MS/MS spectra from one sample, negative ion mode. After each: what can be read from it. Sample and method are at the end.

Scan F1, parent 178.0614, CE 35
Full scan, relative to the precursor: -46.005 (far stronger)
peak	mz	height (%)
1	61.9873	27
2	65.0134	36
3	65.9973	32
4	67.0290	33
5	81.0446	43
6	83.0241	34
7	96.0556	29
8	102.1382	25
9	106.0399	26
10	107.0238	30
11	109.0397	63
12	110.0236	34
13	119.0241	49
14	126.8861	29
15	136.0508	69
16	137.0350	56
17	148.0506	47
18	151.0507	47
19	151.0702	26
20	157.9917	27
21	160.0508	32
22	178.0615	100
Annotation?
Ion formula probably C8H8N3O2-. Estimated probability 0.74. Eluted at 21.4 min.
Fragment ions: 178.0615 = C8H8N3O2- (precursor); 160.0508 = C8H6N3O- loss of H2O; 151.0507 = C7H7N2O2- loss of HCN; 148.0506 = C7H6N3O- loss of CH2O; 137.0350 = C6H5N2O2- loss of C2H3N; 136.0508 = C6H6N3O- loss of C2H2O; 110.0236 = C5H4NO2- loss of C3H4N2; 109.0397 = C5H5N2O- loss of C3H3NO; 107.0238 = C5H3N2O- loss of C3H5NO; 106.0399 = C5H4N3- loss of C3H4O2; 96.0556 = C4H6N3- loss of C4H2O2; 83.0241 = C3H3N2O- loss of C5H5NO; 81.0446 = C4H5N2- loss of C4H3NO2; 67.0290 = C3H3N2- loss of C5H5NO2; 65.9973 = C3NO- loss of C5H8N2O; 65.0134 = C3HN2- loss of C5H7NO2

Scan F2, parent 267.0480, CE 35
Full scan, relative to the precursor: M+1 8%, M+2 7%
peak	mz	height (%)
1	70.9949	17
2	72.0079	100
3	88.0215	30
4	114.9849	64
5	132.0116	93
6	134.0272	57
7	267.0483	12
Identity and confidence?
Composition C8H15N2O4S2-; not identified further. Class: Carboxylic acids and derivatives. Estimated probability 0.95. Eluted at 12.3 min.
Fragment ions: 267.0483 = C8H15N2O4S2- (precursor); 134.0272 = C4H8NO2S- loss of C4H7NO2S; 132.0116 = C4H6NO2S- loss of C4H9NO2S; 114.9849 = C4H3O2S- loss of C4H12N2O2S; 88.0215 = C3H6NS- loss of C5H9NO4S; 72.0079 = C2H2NO2- loss of C6H13NO2S2; 70.9949 = C3H3S- loss of C5H12N2O4S

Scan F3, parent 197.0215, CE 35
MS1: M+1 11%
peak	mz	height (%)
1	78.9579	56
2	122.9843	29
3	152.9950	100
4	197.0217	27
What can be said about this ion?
Composition C5H10O6P-; not identified further. Class: Glycerophospholipids. Estimated probability 1.00. Eluted at 11.4 min.
Fragment ions: 197.0217 = C5H10O6P- (precursor); 152.9950 = C3H6O5P- loss of C2H4O; 122.9843 = C2H4O4P- loss of C3H6O2; 78.9579 = O3P- loss of C5H10O3

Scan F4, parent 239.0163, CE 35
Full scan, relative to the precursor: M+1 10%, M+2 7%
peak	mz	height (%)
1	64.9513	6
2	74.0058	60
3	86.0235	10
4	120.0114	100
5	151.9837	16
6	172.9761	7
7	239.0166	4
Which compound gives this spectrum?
[M-H]-, C6H12N2O4S2, NC(CSSCC(N)C(=O)O)C(=O)O, Cystine [level 2]. Compound class: Organic acids and derivatives / Carboxylic acids and derivatives. Eluted at 12.5 min.
Fragment ions: 239.0166 = C6H11N2O4S2- (precursor); 151.9837 = C3H6NO2S2- loss of C3H5NO2; 120.0114 = C3H6NO2S- loss of C3H5NO2S; 86.0235 = C3H4NO2- loss of C3H7NO2S2; 74.0058 = C2H4NS- loss of C4H7NO4S; 64.9513 = HS2- loss of C6H10N2O4

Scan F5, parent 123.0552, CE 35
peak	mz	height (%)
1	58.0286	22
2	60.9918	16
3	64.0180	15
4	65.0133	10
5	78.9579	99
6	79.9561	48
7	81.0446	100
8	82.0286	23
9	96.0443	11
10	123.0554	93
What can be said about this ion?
Ion C6H7N2O-, likely [M-H]- of C6H8N2O; structure open. Estimated probability 0.97. Eluted at 12.2 min.
Structure candidates for C6H8N2O [M-H]-, most likely first: N-[(E)-1-cyanoprop-1-en-2-yl]acetamide, CC(=O)NC(C)=CC#N: 0.18; something else: 0.82
Fragment ions: 123.0554 = C6H7N2O- (precursor); 96.0443 = C5H6NO- loss of HCN; 82.0286 = C4H4NO- loss of C2H3N; 81.0446 = C4H5N2- loss of C2H2O; 65.0133 = C3HN2- loss of C3H6O; 64.0180 = C4H2N- loss of C2H5NO; 58.0286 = C2H4NO- loss of C4H3N

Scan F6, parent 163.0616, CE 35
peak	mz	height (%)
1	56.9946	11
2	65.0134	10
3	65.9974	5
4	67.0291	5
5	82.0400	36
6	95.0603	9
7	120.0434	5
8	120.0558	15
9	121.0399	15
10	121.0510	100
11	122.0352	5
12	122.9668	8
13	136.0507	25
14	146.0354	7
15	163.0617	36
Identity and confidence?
Ion formula probably C7H7N4O-. Another ion of the same compound would help confirm this. Estimated probability 0.62. Eluted at 17.0 min.
Fragment ions: 163.0617 = C7H7N4O- (precursor); 146.0354 = C7H4N3O- loss of NH3; 136.0507 = C6H6N3O- loss of HCN; 122.0352 = C5H4N3O- loss of C2H3N; 121.0510 = C5H5N4- loss of C2H2O; 121.0399 = C6H5N2O- loss of CH2N2; 120.0558 = C6H6N3- loss of HNCO; 95.0603 = C5H7N2- loss of C2N2O; 82.0400 = C3H4N3- loss of C4H3NO; 67.0291 = C3H3N2- loss of C4H4N2O; 65.9974 = C3NO- loss of C4H7N3; 65.0134 = C3HN2- loss of C4H6N2O

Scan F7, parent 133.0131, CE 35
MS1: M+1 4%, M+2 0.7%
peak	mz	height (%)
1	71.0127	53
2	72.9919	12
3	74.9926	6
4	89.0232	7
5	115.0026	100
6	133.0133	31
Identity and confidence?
Neutral formula C4H6O5 ([M-H]-); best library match Malic acid, SMILES OC(=O)CC(O)C(=O)O. Compound class: Organic acids and derivatives > Hydroxy acids and derivatives. Eluted at 13.3 min.
Fragment ions: 133.0133 = C4H5O5- (precursor); 115.0026 = C4H3O4- loss of H2O; 89.0232 = C3H5O3- loss of CO2; 72.9919 = C2HO3- loss of C2H4O2; 71.0127 = C3H3O2- loss of CH2O3

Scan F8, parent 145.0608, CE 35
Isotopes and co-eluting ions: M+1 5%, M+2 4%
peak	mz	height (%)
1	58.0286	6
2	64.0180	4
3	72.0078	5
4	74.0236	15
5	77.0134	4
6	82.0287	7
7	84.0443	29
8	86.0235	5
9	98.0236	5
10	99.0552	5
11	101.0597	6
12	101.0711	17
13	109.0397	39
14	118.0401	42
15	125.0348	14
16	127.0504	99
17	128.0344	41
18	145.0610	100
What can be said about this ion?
Ion formula probably C5H9N2O3-. Estimated probability 0.79. Eluted at 11.2 min.
Fragment ions: 145.0610 = C5H9N2O3- (precursor); 128.0344 = C5H6NO3- loss of NH3; 127.0504 = C5H7N2O2- loss of H2O; 109.0397 = C5H5N2O- loss of 2 H2O; 101.0711 = C4H9N2O- loss of CO2; 99.0552 = C4H7N2O- loss of CH2O2; 98.0236 = C4H4NO2- loss of CH5NO; 86.0235 = C3H4NO2- loss of C2H5NO; 84.0443 = C4H6NO- loss of CH3NO2; 82.0287 = C4H4NO- loss of CH5NO2; 77.0134 = C4HN2- loss of CH8O3; 74.0236 = C2H4NO2- loss of C3H5NO; 72.0078 = C2H2NO2- loss of C3H7NO; 64.0180 = C4H2N- loss of CH7NO3; 58.0286 = C2H4NO- loss of C3H5NO2

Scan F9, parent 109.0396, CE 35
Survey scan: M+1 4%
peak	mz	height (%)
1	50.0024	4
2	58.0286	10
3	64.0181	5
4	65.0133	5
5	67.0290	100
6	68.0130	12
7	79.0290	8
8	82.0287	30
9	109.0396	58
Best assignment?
Ion formula probably C5H5N2O-. May be an in-source fragment. Estimated probability 0.61. Eluted at 21.4 min.
Fragment ions: 109.0396 = C5H5N2O- (precursor); 82.0287 = C4H4NO- loss of HCN; 79.0290 = C4H3N2- loss of CH2O; 68.0130 = C3H2NO- loss of C2H3N; 67.0290 = C3H3N2- loss of C2H2O; 65.0133 = C3HN2- loss of C2H4O; 64.0181 = C4H2N- loss of CH3NO; 50.0024 = C3N- loss of C2H5NO

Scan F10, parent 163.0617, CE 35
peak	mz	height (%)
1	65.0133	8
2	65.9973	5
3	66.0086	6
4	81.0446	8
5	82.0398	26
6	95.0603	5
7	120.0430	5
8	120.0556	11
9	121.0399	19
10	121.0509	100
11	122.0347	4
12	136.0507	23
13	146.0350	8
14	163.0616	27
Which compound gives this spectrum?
Composition C7H7N4O-; not identified further. Another ion of the same compound would help confirm this. Estimated probability 0.91. Eluted at 12.2 min.
Fragment ions: 163.0616 = C7H7N4O- (precursor); 146.0350 = C7H4N3O- loss of NH3; 136.0507 = C6H6N3O- loss of HCN; 122.0347 = C5H4N3O- loss of C2H3N; 121.0509 = C5H5N4- loss of C2H2O; 121.0399 = C6H5N2O- loss of CH2N2; 120.0556 = C6H6N3- loss of HNCO; 95.0603 = C5H7N2- loss of C2N2O; 82.0398 = C3H4N3- loss of C4H3NO; 81.0446 = C4H5N2- loss of C3H2N2O; 65.9973 = C3NO- loss of C4H7N3; 65.0133 = C3HN2- loss of C4H6N2O

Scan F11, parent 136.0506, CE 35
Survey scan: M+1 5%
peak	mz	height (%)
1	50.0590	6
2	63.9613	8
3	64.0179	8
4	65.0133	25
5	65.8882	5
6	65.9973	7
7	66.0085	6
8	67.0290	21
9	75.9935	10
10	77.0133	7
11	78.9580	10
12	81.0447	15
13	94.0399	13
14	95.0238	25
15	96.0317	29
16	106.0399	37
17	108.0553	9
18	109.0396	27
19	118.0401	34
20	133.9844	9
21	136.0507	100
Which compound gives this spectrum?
The ion is best explained as C6H6N3O-. Eluted at 20.7 min.
Fragment ions: 136.0507 = C6H6N3O- (precursor); 118.0401 = C6H4N3- loss of H2O; 109.0396 = C5H5N2O- loss of HCN; 108.0553 = C5H6N3- loss of CO; 106.0399 = C5H4N3- loss of CH2O; 95.0238 = C4H3N2O- loss of C2H3N; 94.0399 = C4H4N3- loss of C2H2O; 81.0447 = C4H5N2- loss of C2HNO; 77.0133 = C4HN2- loss of C2H5NO; 67.0290 = C3H3N2- loss of C3H3NO; 65.9973 = C3NO- loss of C3H6N2; 65.0133 = C3HN2- loss of C3H5NO; 64.0179 = C4H2N- loss of C2H4N2O

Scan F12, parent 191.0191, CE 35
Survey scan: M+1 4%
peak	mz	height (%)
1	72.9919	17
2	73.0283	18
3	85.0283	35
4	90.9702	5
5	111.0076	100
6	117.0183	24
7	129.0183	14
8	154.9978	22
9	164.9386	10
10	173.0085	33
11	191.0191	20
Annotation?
Ion formula probably C6H7O7-. Another ion of the same compound would help confirm this. Estimated probability 0.84. Eluted at 15.2 min.
Fragment ions: 191.0191 = C6H7O7- (precursor); 173.0085 = C6H5O6- loss of H2O; 129.0183 = C5H5O4- loss of CH2O3; 117.0183 = C4H5O4- loss of C2H2O3; 111.0076 = C5H3O3- loss of CH4O4; 85.0283 = C4H5O2- loss of C2H2O5; 73.0283 = C3H5O2- loss of C3H2O5; 72.9919 = C2HO3- loss of C4H6O4

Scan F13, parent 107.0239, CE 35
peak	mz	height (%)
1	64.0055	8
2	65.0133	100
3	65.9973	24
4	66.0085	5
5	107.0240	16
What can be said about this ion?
Ion C5H3N2O-, likely [M-H]- of C5H4N2O; structure open. Estimated probability 0.96. Eluted at 23.8 min.
Structure candidates for C5H4N2O [M-H]-, most likely first: 2-(1-hydroxyethylidene)propanedinitrile, CC(O)=C(C#N)C#N: 0.07; 5-methyl-1,2-oxazole-4-carbonitrile, Cc1oncc1C#N: 0.04; something else: 0.89
Fragment ions: 107.0240 = C5H3N2O- (precursor); 65.9973 = C3NO- loss of C2H3N; 65.0133 = C3HN2- loss of C2H2O

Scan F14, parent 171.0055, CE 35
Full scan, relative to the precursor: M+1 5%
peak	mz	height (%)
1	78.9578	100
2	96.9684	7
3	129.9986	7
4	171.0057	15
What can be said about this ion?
Ion C3H8O6P-, likely [M-H]- of C3H9O6P; structure open. Estimated probability 0.92. Eluted at 11.5 min.
Structure candidates for C3H9O6P [M-H]-, most likely first: Glycerol 3-phosphate, O=P(O)(O)OCC(O)CO: 0.41; Glycerol 2-phosphate, O=P(O)(O)OC(CO)CO: 0.18; 1,1-dihydroxypropan-2-yl dihydrogen phosphate, CC(OP(=O)(O)O)C(O)O: 0.06; something else: 0.35
Fragment ions: 171.0057 = C3H8O6P- (precursor); 96.9684 = H2O4P- loss of C3H6O2; 78.9578 = O3P- loss of C3H8O3

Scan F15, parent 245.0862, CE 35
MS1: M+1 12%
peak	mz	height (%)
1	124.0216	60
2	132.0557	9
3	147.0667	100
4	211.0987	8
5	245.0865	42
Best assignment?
Ion C12H13N4S-, likely [M-H]- of C12H14N4S; structure open. Estimated probability 0.88. Eluted at 11.7 min.
Fragment ions: 245.0865 = C12H13N4S- (precursor); 211.0987 = C12H11N4- loss of H2S; 147.0667 = C7H7N4- loss of C5H6S; 132.0557 = C7H6N3- loss of C5H7NS; 124.0216 = C6H6NS- loss of C6H7N3

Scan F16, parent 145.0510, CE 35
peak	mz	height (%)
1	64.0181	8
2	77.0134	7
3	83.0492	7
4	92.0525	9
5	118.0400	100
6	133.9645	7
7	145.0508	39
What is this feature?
Ion C7H5N4-, likely [M-H]- of C7H6N4; structure open. Estimated probability 0.97. Eluted at 13.4 min.
Fragment ions: 145.0508 = C7H5N4- (precursor); 118.0400 = C6H4N3- loss of HCN; 77.0134 = C4HN2- loss of C3H4N2; 64.0181 = C4H2N- loss of C3H3N3

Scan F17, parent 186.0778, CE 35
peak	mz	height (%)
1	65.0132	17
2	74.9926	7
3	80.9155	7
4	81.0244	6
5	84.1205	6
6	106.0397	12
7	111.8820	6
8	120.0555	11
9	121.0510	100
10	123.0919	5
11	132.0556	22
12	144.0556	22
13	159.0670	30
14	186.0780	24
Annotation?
Ion C9H8N5-, likely [M-H]- of C9H9N5; structure open. Estimated probability 0.92. Eluted at 16.1 min.
Fragment ions: 186.0780 = C9H8N5- (precursor); 159.0670 = C8H7N4- loss of HCN; 144.0556 = C8H6N3- loss of CH2N2; 132.0556 = C7H6N3- loss of C2H2N2; 121.0510 = C5H5N4- loss of C4H3N; 120.0555 = C6H6N3- loss of C3H2N2; 106.0397 = C5H4N3- loss of C4H4N2; 65.0132 = C3HN2- loss of C6H7N3

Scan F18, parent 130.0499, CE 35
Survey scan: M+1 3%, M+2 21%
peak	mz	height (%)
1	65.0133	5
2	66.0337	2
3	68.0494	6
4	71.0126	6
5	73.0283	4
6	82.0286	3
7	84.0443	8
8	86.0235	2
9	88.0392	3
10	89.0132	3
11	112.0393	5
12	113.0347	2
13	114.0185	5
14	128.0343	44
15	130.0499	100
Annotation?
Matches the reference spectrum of 4-hydroxyproline. Formula C5H9NO3, ion [M-H]-, structure O=C(O)C1CC(O)CN1. Regioisomers cannot be ruled out by MS2. Belongs to Carboxylic acids and derivatives. Eluted at 11.2 min.
Fragment ions: 130.0499 = C5H8NO3- (precursor); 112.0393 = C5H6NO2- loss of H2O; 86.0235 = C3H4NO2- loss of C2H4O; 84.0443 = C4H6NO- loss of CH2O2; 82.0286 = C4H4NO- loss of CH4O2; 73.0283 = C3H5O2- loss of C2H3NO; 71.0126 = C3H3O2- loss of C2H5NO; 68.0494 = C4H6N- loss of CH2O3; 66.0337 = C4H4N- loss of CH2O2 + H2O

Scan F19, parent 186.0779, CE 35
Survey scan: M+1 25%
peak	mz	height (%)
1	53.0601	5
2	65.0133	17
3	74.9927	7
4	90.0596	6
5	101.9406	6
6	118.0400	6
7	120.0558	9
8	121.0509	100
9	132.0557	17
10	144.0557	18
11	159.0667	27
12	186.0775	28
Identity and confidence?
Ion C9H8N5-, likely [M-H]- of C9H9N5; structure open. Estimated probability 0.93. Eluted at 14.2 min.
Fragment ions: 186.0775 = C9H8N5- (precursor); 159.0667 = C8H7N4- loss of HCN; 144.0557 = C8H6N3- loss of CH2N2; 132.0557 = C7H6N3- loss of C2H2N2; 121.0509 = C5H5N4- loss of C4H3N; 120.0558 = C6H6N3- loss of C3H2N2; 118.0400 = C6H4N3- loss of C3H4N2; 65.0133 = C3HN2- loss of C6H7N3

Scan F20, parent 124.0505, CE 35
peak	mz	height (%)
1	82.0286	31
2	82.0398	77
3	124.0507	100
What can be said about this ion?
Ion C5H6N3O-, likely [M-H]- of C5H7N3O; structure open. Estimated probability 0.96. Eluted at 12.9 min.
Fragment ions: 124.0507 = C5H6N3O- (precursor); 82.0398 = C3H4N3- loss of C2H2O; 82.0286 = C4H4NO- loss of CH2N2

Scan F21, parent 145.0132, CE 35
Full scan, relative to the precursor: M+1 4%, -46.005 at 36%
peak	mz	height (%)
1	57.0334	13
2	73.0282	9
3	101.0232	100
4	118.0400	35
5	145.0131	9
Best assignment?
Composition C5H5O5-; not identified further. Estimated probability 0.94. Eluted at 12.6 min.
Fragment ions: 145.0131 = C5H5O5- (precursor); 101.0232 = C4H5O3- loss of CO2; 73.0282 = C3H5O2- loss of C2O3; 57.0334 = C3H5O- loss of C2O4

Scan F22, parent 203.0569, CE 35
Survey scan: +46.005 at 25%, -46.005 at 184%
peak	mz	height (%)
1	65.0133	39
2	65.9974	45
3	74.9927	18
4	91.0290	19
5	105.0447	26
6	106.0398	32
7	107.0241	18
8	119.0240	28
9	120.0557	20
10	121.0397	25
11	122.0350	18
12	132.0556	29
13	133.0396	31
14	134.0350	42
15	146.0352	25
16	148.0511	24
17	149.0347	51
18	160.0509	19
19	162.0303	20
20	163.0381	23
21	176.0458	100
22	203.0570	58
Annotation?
Precursor ion composition C9H7N4O2-; no structure assigned. Eluted at 23.9 min.
Fragment ions: 203.0570 = C9H7N4O2- (precursor); 176.0458 = C8H6N3O2- loss of HCN; 162.0303 = C7H4N3O2- loss of C2H3N; 160.0509 = C8H6N3O- loss of HNCO; 149.0347 = C7H5N2O2- loss of C2H2N2; 148.0511 = C7H6N3O- loss of C2HNO; 146.0352 = C7H4N3O- loss of C2H3NO; 134.0350 = C6H4N3O- loss of C3H3NO; 133.0396 = C7H5N2O- loss of C2H2N2O; 132.0556 = C7H6N3- loss of C2HNO2; 122.0350 = C5H4N3O- loss of C4H3NO; 121.0397 = C6H5N2O- loss of C3H2N2O; 120.0557 = C6H6N3- loss of C3HNO2; 107.0241 = C5H3N2O- loss of C4H4N2O; 106.0398 = C5H4N3- loss of C4H3NO2; 105.0447 = C6H5N2- loss of C3H2N2O2; 91.0290 = C5H3N2- loss of C4H4N2O2; 65.9974 = C3NO- loss of C6H7N3O; 65.0133 = C3HN2- loss of C6H6N2O2

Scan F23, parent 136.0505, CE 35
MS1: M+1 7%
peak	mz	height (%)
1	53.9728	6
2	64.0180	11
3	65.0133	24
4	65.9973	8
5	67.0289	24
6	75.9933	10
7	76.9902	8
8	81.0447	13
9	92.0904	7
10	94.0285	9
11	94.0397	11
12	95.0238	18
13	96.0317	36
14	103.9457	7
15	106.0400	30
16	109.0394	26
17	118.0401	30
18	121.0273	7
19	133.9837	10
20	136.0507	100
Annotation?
Ion formula probably C6H6N3O-. May be an in-source fragment. Estimated probability 0.75. Eluted at 21.3 min.
Fragment ions: 136.0507 = C6H6N3O- (precursor); 118.0401 = C6H4N3- loss of H2O; 109.0394 = C5H5N2O- loss of HCN; 106.0400 = C5H4N3- loss of CH2O; 95.0238 = C4H3N2O- loss of C2H3N; 94.0397 = C4H4N3- loss of C2H2O; 94.0285 = C5H4NO- loss of CH2N2; 81.0447 = C4H5N2- loss of C2HNO; 67.0289 = C3H3N2- loss of C3H3NO; 65.9973 = C3NO- loss of C3H6N2; 65.0133 = C3HN2- loss of C3H5NO; 64.0180 = C4H2N- loss of C2H4N2O

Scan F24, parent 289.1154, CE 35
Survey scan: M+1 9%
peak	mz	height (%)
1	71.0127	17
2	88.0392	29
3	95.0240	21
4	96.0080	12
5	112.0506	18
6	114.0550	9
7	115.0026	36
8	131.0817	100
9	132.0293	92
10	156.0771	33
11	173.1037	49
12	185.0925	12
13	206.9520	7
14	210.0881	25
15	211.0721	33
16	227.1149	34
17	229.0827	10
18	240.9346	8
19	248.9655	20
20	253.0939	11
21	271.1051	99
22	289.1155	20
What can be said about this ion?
Argininosuccinic acid, N=C(NCCCC(N)C(=O)O)NC(CC(=O)O)C(=O)O; C10H18N4O6, [M-H]-. No standard was run. Class: Carboxylic acids and derivatives. Estimated probability 0.99. Eluted at 13.5 min.
Structure candidates for C10H18N4O6 [M-H]-, most likely first: Argininosuccinic acid, N=C(NCCCC(N)C(=O)O)NC(CC(=O)O)C(=O)O: 0.99; something else: 0.01
Fragment ions: 289.1155 = C10H17N4O6- (precursor); 253.0939 = C10H13N4O4- loss of 2 H2O; 229.0827 = C9H13N2O5- loss of CH4N2O; 211.0721 = C9H11N2O4- loss of CH6N2O2; 210.0881 = C9H12N3O3- loss of CH5NO3; 185.0925 = C8H13N2O3- loss of C2H4N2O3; 173.1037 = C6H13N4O2- loss of C4H4O4; 156.0771 = C6H10N3O2- loss of C4H7NO4; 132.0293 = C4H6NO4- loss of C6H11N3O2; 131.0817 = C5H11N2O2- loss of C5H6N2O4; 115.0026 = C4H3O4- loss of C6H14N4O2; 114.0550 = C5H8NO2- loss of C5H9N3O4; 112.0506 = C4H6N3O- loss of C6H11NO5; 96.0080 = C4H2NO2- loss of C6H15N3O4; 95.0240 = C4H3N2O- loss of C6H14N2O5; 88.0392 = C3H6NO2-; 71.0127 = C3H3O2-

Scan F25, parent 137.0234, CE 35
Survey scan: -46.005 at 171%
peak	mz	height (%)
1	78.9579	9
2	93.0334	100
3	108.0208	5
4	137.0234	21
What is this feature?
Composition C7H5O3-; not identified further. Estimated probability 1.00. Eluted at 11.2 min.
Fragment ions: 137.0234 = C7H5O3- (precursor); 93.0334 = C6H5O- loss of CO2

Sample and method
Instrument: Q Exactive
Material: standard mix of compounds in water
Method: HILIC negative mode DDA
Run type: standard
This injection: sample source: Standards; chromatography: HILIC; SeQuant ZIC- pHILIC (150 x 2.1mm,5um)
Dataset: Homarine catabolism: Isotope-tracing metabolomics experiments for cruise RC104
